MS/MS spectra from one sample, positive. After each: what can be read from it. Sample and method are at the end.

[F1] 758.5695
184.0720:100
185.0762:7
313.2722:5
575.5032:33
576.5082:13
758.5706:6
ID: PC 34:2, C42H80NO8P, [M+H]+; phosphatidylcholine by its class-specific fragments. Retention time: 9.7 min.
Assigned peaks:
  758.5706 C42H81NO8P+ (precursor)
  575.5032 C37H67O4+
  313.2722 C19H37O3+
  184.0720 C5H15NO4P+

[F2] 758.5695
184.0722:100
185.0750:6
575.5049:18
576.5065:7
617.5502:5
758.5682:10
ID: The ion is C42H81NO8P+. Class: Glycerophospholipids. Confidence 0.97. Retention time: 8.5 min.
Assigned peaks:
  758.5682 C42H81NO8P+ (precursor)
  617.5502 C40H73O4+
  575.5049 C37H67O4+
  184.0722 C5H15NO4P+

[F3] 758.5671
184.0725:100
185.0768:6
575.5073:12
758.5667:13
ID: Ion C42H81NO8P+, likely [M+H]+ of C42H80NO8P; structure open. Class: Glycerophospholipids. Confidence 0.95. Retention time: 9.0 min.
Assigned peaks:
  758.5667 C42H81NO8P+ (precursor)
  575.5073 C37H67O4+
  184.0725 C5H15NO4P+

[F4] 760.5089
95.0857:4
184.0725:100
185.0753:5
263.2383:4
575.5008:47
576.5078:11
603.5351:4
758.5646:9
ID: Fragments are those of a phosphatidylserine. Mass fits PS 34:2, C40H74NO10P, as [M+H]+. Retention time: 9.8 min.
Assigned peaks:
  603.5351 C39H71O4+
  576.5078 C33H71NO4P+
  575.5008 C37H67O4+

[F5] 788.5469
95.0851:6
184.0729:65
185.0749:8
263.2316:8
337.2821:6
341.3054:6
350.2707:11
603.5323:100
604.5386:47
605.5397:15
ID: phosphatidylserine; PS 36:2; C42H78NO10P; [M+H]+. Retention time: 8.5 min.
Assigned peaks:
  603.5323 C39H71O4+
  350.2707 C21H36NO3+
  341.3054 C21H41O3+
  95.0851 C7H11+

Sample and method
Acquired on: maXis
Sample: run type: blank; method: C18 UHPLC, positive mode, maXis Impact
Title: GFOP - Food - plate26 fruit/veg mixed
Accession: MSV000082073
